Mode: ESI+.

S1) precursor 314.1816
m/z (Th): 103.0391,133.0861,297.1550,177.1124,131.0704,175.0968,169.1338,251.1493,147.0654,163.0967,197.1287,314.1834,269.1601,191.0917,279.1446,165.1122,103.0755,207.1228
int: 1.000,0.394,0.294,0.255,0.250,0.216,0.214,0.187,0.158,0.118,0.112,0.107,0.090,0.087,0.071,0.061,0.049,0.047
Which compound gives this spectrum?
Likely formula C12H24O8 ([M+NH4]+, ion C12H28NO8+). (p = 0.97). Elutes at 1.7 min.
Fragment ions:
  314.1834: precursor
  297.1550: C12H25O8+ loss of NH3
  279.1446: C12H23O7+ loss of H2O + NH3
  269.1601: C11H25O7+ loss of CH3NO
  251.1493: C11H23O6+ loss of CH5NO2
  207.1228: C9H19O5+ loss of C3H9NO3
  177.1124: C8H17O4+ loss of C4H11NO4
  165.1122: C7H17O4+ loss of C5H11NO4
  163.0967: C7H15O4+ loss of C5H13NO4
  147.0654: C6H11O4+ loss of C6H17NO4
  133.0861: C6H13O3+ loss of C6H15NO5
  131.0704: C6H11O3+ loss of C6H17NO5
  103.0755: C5H11O2+
  103.0391: C4H7O3+

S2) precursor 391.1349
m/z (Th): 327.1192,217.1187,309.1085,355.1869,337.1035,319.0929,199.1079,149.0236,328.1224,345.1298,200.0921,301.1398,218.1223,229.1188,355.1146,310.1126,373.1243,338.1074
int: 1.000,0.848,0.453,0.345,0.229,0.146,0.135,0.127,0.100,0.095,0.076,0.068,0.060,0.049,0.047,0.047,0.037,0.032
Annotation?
Likely formula C15H22N2O10 ([M+H]+, ion C15H23N2O10+). Likely class: Carboxylic acids and derivatives. (p = 0.87). Elutes at 1.8 min.
Fragment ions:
  355.1146: C15H19N2O8+ loss of 2 H2O
  345.1298: C14H21N2O8+ loss of CH2O2
  337.1035: C15H17N2O7+ loss of 3 H2O
  327.1192: C14H19N2O7+ loss of CH2O2 + H2O
  319.0929: C15H15N2O6+ loss of H8O4
  309.1085: C14H17N2O6+ loss of CH6O4
  301.1398: C13H21N2O6+ loss of C2H2O4
  229.1188: C10H17N2O4+ loss of C5H6O6
  217.1187: C9H17N2O4+ loss of C6H6O6
  200.0921: C9H14NO4+ loss of C6H9NO6
  199.1079: C9H15N2O3+ loss of C6H8O7
  149.0236: C8H5O3+

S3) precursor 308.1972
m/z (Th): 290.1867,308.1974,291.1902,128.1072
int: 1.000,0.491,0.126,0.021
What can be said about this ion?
Likely formula C16H25N3O3 ([M+H]+, ion C16H26N3O3+). (p = 0.71). Elutes at 2.2 min.
Fragment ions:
  308.1974: precursor
  290.1867: C16H24N3O2+ loss of H2O

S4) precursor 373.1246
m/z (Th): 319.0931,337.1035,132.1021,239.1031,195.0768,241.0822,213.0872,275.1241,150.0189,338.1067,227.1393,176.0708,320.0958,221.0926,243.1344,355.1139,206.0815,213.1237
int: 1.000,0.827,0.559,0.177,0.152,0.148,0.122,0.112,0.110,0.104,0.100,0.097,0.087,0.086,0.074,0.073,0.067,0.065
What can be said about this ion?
Likely formula C15H20N2O9 ([M+H]+, ion C15H21N2O9+). (p = 0.95). Elutes at 2.2 min.
Fragment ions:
  355.1139: C15H19N2O8+ loss of H2O
  337.1035: C15H17N2O7+ loss of 2 H2O
  319.0931: C15H15N2O6+ loss of 3 H2O
  275.1241: C11H19N2O6+ loss of C4H2O3
  243.1344: C11H19N2O4+ loss of C4H2O5
  241.0822: C10H13N2O5+ loss of C5H8O4
  239.1031: C11H15N2O4+ loss of C4H6O5
  227.1393: C11H19N2O3+ loss of C4H2O6
  221.0926: C11H13N2O3+ loss of C4H8O6
  213.1237: C10H17N2O3+ loss of C5H4O6
  213.0872: C9H13N2O4+ loss of C6H8O5
  206.0815: C11H12NO3+ loss of C4H9NO6
  195.0768: C9H11N2O3+ loss of C6H10O6
  176.0708: C10H10NO2+ loss of C5H11NO7
  150.0189: C7H4NO3+
  132.1021: C6H14NO2+

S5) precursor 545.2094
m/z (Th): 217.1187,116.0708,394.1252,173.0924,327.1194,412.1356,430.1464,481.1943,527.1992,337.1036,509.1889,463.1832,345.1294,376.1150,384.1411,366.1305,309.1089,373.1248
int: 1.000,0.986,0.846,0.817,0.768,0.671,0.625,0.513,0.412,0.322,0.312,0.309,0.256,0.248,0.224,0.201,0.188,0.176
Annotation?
Likely formula C22H32N4O12 ([M+H]+, ion C22H33N4O12+). (p = 0.99). Elutes at 2.3 min.
Fragment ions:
  527.1992: C22H31N4O11+ loss of H2O
  509.1889: C22H29N4O10+ loss of 2 H2O
  481.1943: C21H29N4O9+ loss of CH2O2 + H2O
  430.1464: C17H24N3O10+ loss of C5H9NO2
  412.1356: C17H22N3O9+ loss of C5H11NO3
  394.1252: C17H20N3O8+ loss of C5H13NO4
  384.1411: C16H22N3O8+ loss of C6H11NO4
  376.1150: C19H20O8+•
  373.1248: C15H21N2O9+ loss of C7H12N2O3
  366.1305: C16H20N3O7+ loss of C6H13NO5
  345.1294: C14H21N2O8+
  337.1036: C15H17N2O7+
  327.1194: C14H19N2O7+
  309.1089: C14H17N2O6+
  217.1187: C9H17N2O4+
  173.0924: C7H13N2O3+
  116.0708: C5H10NO2+

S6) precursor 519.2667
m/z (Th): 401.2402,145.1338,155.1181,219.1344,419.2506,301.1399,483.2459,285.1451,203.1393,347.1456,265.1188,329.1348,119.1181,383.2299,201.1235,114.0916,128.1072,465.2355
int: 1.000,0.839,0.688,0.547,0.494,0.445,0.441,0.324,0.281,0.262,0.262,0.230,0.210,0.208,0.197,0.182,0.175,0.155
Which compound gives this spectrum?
Likely formula C22H38N4O10 ([M+H]+, ion C22H39N4O10+). Likely class: Fatty Acyls. (p = 0.98). Elutes at 2.3 min.
Fragment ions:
  483.2459: C22H35N4O8+ loss of 2 H2O
  465.2355: C22H33N4O7+ loss of 3 H2O
  419.2506: C18H35N4O7+ loss of C4H4O3
  401.2402: C18H33N4O6+ loss of C4H6O4
  383.2299: C18H31N4O5+ loss of C4H8O5
  347.1456: C14H23N2O8+ loss of C8H16N2O2
  329.1348: C14H21N2O7+ loss of C8H18N2O3
  301.1399: C13H21N2O6+
  285.1451: C13H21N2O5+
  265.1188: C13H17N2O4+
  219.1344: C9H19N2O4+
  203.1393: C9H19N2O3+
  201.1235: C9H17N2O3+
  155.1181: C8H15N2O+
  145.1338: C7H17N2O+
  128.1072: C7H14NO+
  119.1181: C5H15N2O+
  114.0916: C6H12NO+

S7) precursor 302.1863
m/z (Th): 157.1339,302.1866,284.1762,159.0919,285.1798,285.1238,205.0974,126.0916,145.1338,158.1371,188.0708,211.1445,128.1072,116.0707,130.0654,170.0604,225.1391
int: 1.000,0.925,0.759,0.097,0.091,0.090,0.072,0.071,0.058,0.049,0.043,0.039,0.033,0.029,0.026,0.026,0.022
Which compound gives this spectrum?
Ion formula probably C17H24N3O2+. (p = 0.79). Elutes at 2.4 min.
Fragment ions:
  302.1866: precursor
  284.1762: C17H22N3O+ loss of H2O
  205.0974: C11H13N2O2+ loss of C6H11N
  188.0708: C11H10NO2+ loss of C6H14N2
  159.0919: C10H11N2+ loss of C7H13NO2
  157.1339: C8H17N2O+ loss of C9H7NO
  145.1338: C7H17N2O+ loss of C10H7NO
  126.0916: C7H12NO+ loss of C10H12N2O

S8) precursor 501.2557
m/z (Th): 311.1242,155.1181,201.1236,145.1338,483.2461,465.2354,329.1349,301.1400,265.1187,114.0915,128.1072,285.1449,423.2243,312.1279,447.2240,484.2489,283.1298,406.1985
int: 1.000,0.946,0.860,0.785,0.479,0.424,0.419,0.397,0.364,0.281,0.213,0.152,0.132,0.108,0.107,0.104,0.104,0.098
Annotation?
Likely formula C22H36N4O9 ([M+H]+, ion C22H37N4O9+). Likely class: Carboxylic acids and derivatives. (p = 0.95). Elutes at 2.4 min.
Fragment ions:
  483.2461: C22H35N4O8+ loss of H2O
  465.2354: C22H33N4O7+ loss of 2 H2O
  447.2240: C22H31N4O6+ loss of 3 H2O
  423.2243: C20H31N4O6+ loss of C2H6O3
  406.1985: C20H28N3O6+ loss of C2H9NO3
  329.1349: C14H21N2O7+ loss of C8H16N2O2
  311.1242: C14H19N2O6+ loss of C8H18N2O3
  301.1400: C13H21N2O6+
  285.1449: C13H21N2O5+
  283.1298: C13H19N2O5+
  265.1187: C13H17N2O4+
  201.1236: C9H17N2O3+
  155.1181: C8H15N2O+
  145.1338: C7H17N2O+
  128.1072: C7H14NO+
  114.0915: C6H12NO+

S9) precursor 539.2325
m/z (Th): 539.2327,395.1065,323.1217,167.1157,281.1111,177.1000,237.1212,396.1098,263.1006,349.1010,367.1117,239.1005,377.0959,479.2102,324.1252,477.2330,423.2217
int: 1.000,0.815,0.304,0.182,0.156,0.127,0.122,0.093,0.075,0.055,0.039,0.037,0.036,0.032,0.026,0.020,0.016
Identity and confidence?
Likely formula C22H36N4O10 ([M+Na]+, ion C22H36N4NaO10+). (p = 0.95). Elutes at 2.4 min.
Fragment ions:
  539.2327: precursor
  395.1065: C15H20N2NaO9+ loss of C7H16N2O
  377.0959: C15H18N2NaO8+ loss of C7H18N2O2
  367.1117: C14H20N2NaO8+ loss of C8H16N2O2
  349.1010: C14H18N2NaO7+ loss of C8H18N2O3
  323.1217: C13H20N2NaO6+
  281.1111: C11H18N2NaO5+
  263.1006: C11H16N2NaO4+
  239.1005: C9H16N2NaO4+
  237.1212: C10H18N2NaO3+
  177.1000: C8H14N2NaO+
  167.1157: C7H16N2NaO+
Candidates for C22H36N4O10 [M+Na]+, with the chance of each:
  CC(=O)NCCCCCNC(=O)C(O)(CC(=O)O)CC(=O)NCCCCCN(O)C(=O)C=CC(=O)O (in silico) (0.12)
  other (0.88)

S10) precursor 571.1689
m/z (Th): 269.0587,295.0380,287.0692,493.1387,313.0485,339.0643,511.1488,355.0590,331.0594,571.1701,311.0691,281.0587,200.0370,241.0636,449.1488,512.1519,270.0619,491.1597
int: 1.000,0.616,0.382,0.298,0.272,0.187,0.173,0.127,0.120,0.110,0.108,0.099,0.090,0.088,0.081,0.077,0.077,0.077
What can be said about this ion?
Formula C24H23FN8O8 ([M+H]+), rings plus double bonds: 17. No structure assigned. Elutes at 2.4 min.
Fragment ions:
  571.1701: precursor
  511.1488: C22H20FN8O6+ loss of C2H4O2
  493.1387: C22H18FN8O5+ loss of C2H6O3
  313.0485: C13H6FN6O3+

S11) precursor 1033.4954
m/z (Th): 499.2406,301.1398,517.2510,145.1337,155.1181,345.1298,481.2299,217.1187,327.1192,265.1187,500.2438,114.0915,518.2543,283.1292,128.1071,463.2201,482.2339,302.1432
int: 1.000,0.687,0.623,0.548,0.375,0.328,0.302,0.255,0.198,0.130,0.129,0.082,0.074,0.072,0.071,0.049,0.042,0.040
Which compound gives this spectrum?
Ion formula C44H73N8O20+; adduct and structure open. Likely class: Fatty Acyls. (p = 0.98). Elutes at 2.5 min.
Fragment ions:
  283.1292: C13H19N2O5+
  265.1187: C13H17N2O4+
  217.1187: C9H17N2O4+
  155.1181: C8H15N2O+
  145.1337: C7H17N2O+
  128.1071: C7H14NO+
  114.0915: C6H12NO+

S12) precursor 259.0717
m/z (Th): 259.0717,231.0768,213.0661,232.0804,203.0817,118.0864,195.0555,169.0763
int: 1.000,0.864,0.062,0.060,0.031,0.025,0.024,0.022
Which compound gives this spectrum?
Likely formula C13H10N2O4 ([M+H]+, ion C13H11N2O4+). (p = 0.97). Elutes at 2.7 min.
Fragment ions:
  259.0717: precursor
  231.0768: C12H11N2O3+ loss of CO
  213.0661: C12H9N2O2+ loss of CH2O2

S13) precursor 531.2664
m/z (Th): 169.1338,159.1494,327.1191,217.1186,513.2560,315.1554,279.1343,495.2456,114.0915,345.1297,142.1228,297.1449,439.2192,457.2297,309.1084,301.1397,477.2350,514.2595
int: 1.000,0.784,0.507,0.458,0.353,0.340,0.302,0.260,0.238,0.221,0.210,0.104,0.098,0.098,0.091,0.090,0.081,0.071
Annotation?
Likely formula C23H38N4O10 ([M+H]+, ion C23H39N4O10+). (p = 0.96). Elutes at 2.7 min.
Fragment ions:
  513.2560: C23H37N4O9+ loss of H2O
  495.2456: C23H35N4O8+ loss of 2 H2O
  477.2350: C23H33N4O7+ loss of 3 H2O
  457.2297: C20H33N4O8+ loss of C3H6O2
  439.2192: C20H31N4O7+ loss of C3H8O3
  345.1297: C14H21N2O8+ loss of C9H18N2O2
  327.1191: C14H19N2O7+
  315.1554: C14H23N2O6+
  309.1084: C14H17N2O6+
  301.1397: C13H21N2O6+
  297.1449: C14H21N2O5+
  279.1343: C14H19N2O4+
  217.1186: C9H17N2O4+
  169.1338: C9H17N2O+
  159.1494: C8H19N2O+
  142.1228: C8H16NO+
  114.0915: C6H12NO+

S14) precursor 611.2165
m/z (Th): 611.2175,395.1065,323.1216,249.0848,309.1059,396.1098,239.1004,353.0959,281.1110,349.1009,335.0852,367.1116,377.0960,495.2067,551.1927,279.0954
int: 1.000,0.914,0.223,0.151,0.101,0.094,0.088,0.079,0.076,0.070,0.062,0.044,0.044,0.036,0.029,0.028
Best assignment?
Likely formula C24H36N4O13 ([M+Na]+, ion C24H36N4NaO13+). (p = 0.95). Elutes at 2.7 min.
Fragment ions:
  611.2175: precursor
  395.1065: C15H20N2NaO9+
  377.0960: C15H18N2NaO8+
  367.1116: C14H20N2NaO8+
  353.0959: C13H18N2NaO8+
  349.1009: C14H18N2NaO7+
  335.0852: C13H16N2NaO7+
  323.1216: C13H20N2NaO6+
  309.1059: C12H18N2NaO6+
  281.1110: C11H18N2NaO5+
  249.0848: C10H14N2NaO4+
  239.1004: C9H16N2NaO4+

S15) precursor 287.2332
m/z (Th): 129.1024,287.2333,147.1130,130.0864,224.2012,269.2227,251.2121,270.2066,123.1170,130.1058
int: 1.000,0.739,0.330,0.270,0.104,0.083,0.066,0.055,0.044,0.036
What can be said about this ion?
Likely formula C15H30N2O3 ([M+H]+, ion C15H31N2O3+). Likely class: Carboxylic acids and derivatives. (p = 0.99). Elutes at 3.8 min.
Fragment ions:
  287.2333: precursor
  270.2066: C15H28NO3+ loss of NH3
  269.2227: C15H29N2O2+ loss of H2O
  251.2121: C15H27N2O+ loss of 2 H2O
  224.2012: C14H26NO+ loss of CH5NO2
  147.1130: C6H15N2O2+ loss of C9H16O
  130.0864: C6H12NO2+ loss of C9H19NO
  129.1024: C6H13N2O+ loss of C9H18O2
  123.1170: C9H15+ loss of C6H16N2O3
Candidates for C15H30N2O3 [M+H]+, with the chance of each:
  CC(C)CCCCCC(=O)NC(CCCCN)C(=O)O (in silico) (0.12)
  Lys-C9:0, CCCCCCCCC(=O)NC(CCCCN)C(=O)O (in silico) (0.03)
  other (0.85)

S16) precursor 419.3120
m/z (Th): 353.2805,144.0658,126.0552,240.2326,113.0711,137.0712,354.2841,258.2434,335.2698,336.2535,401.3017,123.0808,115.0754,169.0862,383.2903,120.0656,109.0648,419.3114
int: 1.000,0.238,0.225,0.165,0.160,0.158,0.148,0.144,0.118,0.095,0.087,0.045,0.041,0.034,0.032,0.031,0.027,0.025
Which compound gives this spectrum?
Likely formula C21H42N2O6 ([M+H]+, ion C21H43N2O6+). (p = 0.97). Elutes at 5.5 min.
Fragment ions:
  419.3114: precursor
  401.3017: C21H41N2O5+ loss of H2O
  353.2805: C20H37N2O3+ loss of CH6O3
  336.2535: C20H34NO3+ loss of CH9NO3
  335.2698: C20H35N2O2+ loss of CH8O4
  258.2434: C15H32NO2+ loss of C6H11NO4
  240.2326: C15H30NO+ loss of C6H13NO5
  144.0658: C6H10NO3+
  137.0712: C7H9N2O+
  126.0552: C6H8NO2+
  123.0808: C8H11O+
  113.0711: C5H9N2O+

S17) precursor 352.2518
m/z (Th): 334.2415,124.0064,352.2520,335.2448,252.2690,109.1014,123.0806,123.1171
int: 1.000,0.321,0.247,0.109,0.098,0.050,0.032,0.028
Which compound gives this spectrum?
Likely formula C17H37NO4S ([M+H]+, ion C17H38NO4S+). Likely class: Organic sulfonic acids and derivatives. (p = 0.96). Elutes at 6.8 min.
Fragment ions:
  352.2520: precursor
  334.2415: C17H36NO3S+ loss of H2O
  252.2690: C17H34N+ loss of H4O4S
  124.0064: C2H6NO3S+
  109.1014: C8H13+
Candidates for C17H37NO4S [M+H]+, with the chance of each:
  Capnine, CC(C)CCCCCCCCCCCC(O)C(N)CS(=O)(=O)O (0.30)
  CCCCCCCCCCCCCCC(O)C(N)CS(=O)(=O)O (in silico) (0.08)
  other (0.62)

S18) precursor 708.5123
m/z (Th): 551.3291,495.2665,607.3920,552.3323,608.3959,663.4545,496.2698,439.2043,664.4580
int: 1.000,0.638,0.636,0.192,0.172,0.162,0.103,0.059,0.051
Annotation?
No confident match or formula. Elutes at 8.8 min.

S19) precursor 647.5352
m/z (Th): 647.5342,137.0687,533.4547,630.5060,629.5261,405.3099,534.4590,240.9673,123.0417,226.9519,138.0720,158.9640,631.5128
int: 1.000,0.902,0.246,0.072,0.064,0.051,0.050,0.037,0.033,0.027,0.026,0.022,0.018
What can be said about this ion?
Likely formula C37H72N2O5 ([M+Na]+, ion C37H72N2NaO5+). Likely class: Carboxylic acids and derivatives. (p = 0.93). Elutes at 10.8 min.
Fragment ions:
  647.5342: precursor
  630.5060: C37H69NNaO5+ loss of NH3
  533.4547: C32H62NaO4+ loss of C5H10N2O
  405.3099: C22H42N2NaO3+
  137.0687: C5H10N2NaO+
Candidates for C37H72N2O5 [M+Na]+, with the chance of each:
  Ornithine-containing lipid, CC(C)CCCCCCCCCCCC(=O)OC(CCCCCCCCCCCC(C)C)CC(=O)NC(CCCN)C(=O)O (0.30)
  NAOrn 15:0/17:0, CCCCCCCCCCCCCCC(=O)OC(CCCCCCCC)CCCCCCCC(=O)NC(CCCN)C(=O)O (0.04)
  other (0.66)

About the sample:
Sample origin: Flavobacterium sp. GV069
MS platform: Q Exactive
Run details: material: culture supernatant; medium: R2A; method: C18 reverse phase, positive mode, Q Exactive; extract: methanol-water (1:1); strain: Flavobacterium sp. GV069
Data set: Populus trees 153 microbial isolates
